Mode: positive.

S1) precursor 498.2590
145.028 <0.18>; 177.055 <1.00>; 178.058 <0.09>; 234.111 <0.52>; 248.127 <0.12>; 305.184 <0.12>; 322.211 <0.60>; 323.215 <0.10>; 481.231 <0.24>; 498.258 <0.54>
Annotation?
The ion is C27H36N3O6+. Likely class: Phenols. Retention time: 180 s.
Annotated peaks: 145.028 = C9H5O2+ | 177.055 = C10H9O3+ | 498.258 = C27H36N3O6+ precursor

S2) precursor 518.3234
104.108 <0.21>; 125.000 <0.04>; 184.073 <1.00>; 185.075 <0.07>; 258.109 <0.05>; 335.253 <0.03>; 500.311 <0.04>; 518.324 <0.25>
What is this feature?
Lipid: LPC 18:3 (C26H48NO7P, [M+H]+). Retention time: 319 s.
Annotated peaks: 104.108 = C5H14NO+ | 125.000 = C2H6O4P+ | 184.073 = C5H15NO4P+ | 518.324 = C26H49NO7P+ precursor

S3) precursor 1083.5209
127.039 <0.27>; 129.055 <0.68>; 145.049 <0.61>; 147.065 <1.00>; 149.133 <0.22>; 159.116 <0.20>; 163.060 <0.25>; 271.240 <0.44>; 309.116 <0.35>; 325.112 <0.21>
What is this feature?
The ion is C50H83O25+. Likely class: Prenol lipids. Retention time: 219 s.
Annotated peaks: 127.039 = C6H7O3+ | 129.055 = C6H9O3+ | 145.049 = C6H9O4+ | 147.065 = C6H11O4+ | 149.133 = C11H17+ | 159.116 = C12H15+ | 163.060 = C6H11O5+

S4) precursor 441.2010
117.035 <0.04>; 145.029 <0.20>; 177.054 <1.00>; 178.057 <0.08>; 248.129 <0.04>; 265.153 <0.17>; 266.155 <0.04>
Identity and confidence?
C24H28N2O6, seen as [M+H]+; assigned to Diferuloyl putrescine, COc1cc(C=CC(=O)NCCCCNC(=O)C=Cc2ccc(O)c(OC)c2)ccc1O. Likely class: Cinnamic acids and derivatives. Retention time: 214 s.
Chance of each structure for C24H28N2O6 [M+H]+: Diferuloyl putrescine, COc1cc(C=CC(=O)NCCCCNC(=O)C=Cc2ccc(O)c(OC)c2)ccc1O (95%) | none of these (5%)
Annotated peaks: 145.029 = C9H5O2+ | 177.054 = C10H9O3+ feruloyl acylium

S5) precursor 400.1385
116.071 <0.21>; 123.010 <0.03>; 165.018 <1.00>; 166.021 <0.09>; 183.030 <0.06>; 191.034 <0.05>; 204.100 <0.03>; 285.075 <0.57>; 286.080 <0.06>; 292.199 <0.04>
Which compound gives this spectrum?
Ion C21H22NO7+, likely [M+H]+ of C21H21NO7; structure open. Likely class: Flavonoids. Retention time: 199 s.
Chance of each structure for C21H21NO7 [M+H]+: O=C1CC(c2ccc(O)cc2)Oc2cc(O)c(CN3CCCC3C(=O)O)c(O)c21 (in silico) (15%) | none of these (85%)
Annotated peaks: 116.071 = C5H10NO2+ | 165.018 = C8H5O4+ | 183.030 = C8H7O5+ | 191.034 = C10H7O4+

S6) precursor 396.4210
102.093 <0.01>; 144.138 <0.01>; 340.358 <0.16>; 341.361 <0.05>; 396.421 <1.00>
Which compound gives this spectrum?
Ion C26H54NO+, likely [M+H]+ of C26H53NO; structure open. Retention time: 594 s.
Chance of each structure for C26H53NO [M+H]+: N-(2-methylpropyl)docosanamide, CCCCCCCCCCCCCCCCCCCCCC(=O)NCC(C)C (42%) | N-butyldocosanamide, CCCCCCCCCCCCCCCCCCCCCC(=O)NCCCC (15%) | none of these (43%)
Annotated peaks: 340.358 = C22H46NO+ (C4H8 lost) | 396.421 = C26H54NO+ precursor

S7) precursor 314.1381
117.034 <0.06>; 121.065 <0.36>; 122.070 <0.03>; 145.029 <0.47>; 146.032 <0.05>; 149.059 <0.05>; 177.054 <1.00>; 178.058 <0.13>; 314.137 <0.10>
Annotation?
[M+H]+ of feruloyltyramine (C18H19NO4); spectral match. COc1cc(C=CC(=O)NCCc2ccc(O)cc2)ccc1O. Belongs to Benzenoids / Phenols. Retention time: 208 s.
Annotated peaks: 117.034 = C8H5O+ | 121.065 = C8H9O+ | 145.029 = C9H5O2+ | 177.054 = C10H9O3+ feruloyl acylium | 314.137 = C18H20NO4+ precursor

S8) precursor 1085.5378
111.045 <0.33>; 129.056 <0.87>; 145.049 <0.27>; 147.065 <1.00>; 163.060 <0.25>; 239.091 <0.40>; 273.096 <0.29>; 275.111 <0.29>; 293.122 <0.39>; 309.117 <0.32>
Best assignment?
Best ion formula, uncertain: C50H85O25+. This ion alone may not settle the call. Retention time: 230 s.
Annotated peaks: 129.056 = C6H9O3+ | 145.049 = C6H9O4+ | 147.065 = C6H11O4+ | 163.060 = C6H11O5+ | 239.091 = C12H15O5+

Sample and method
Species: Capsicum annuum
Acquired on: maXis
Material: flower
Method: maXis QTOF, C18, positive mode
Study: 3D Nightshade MaXis
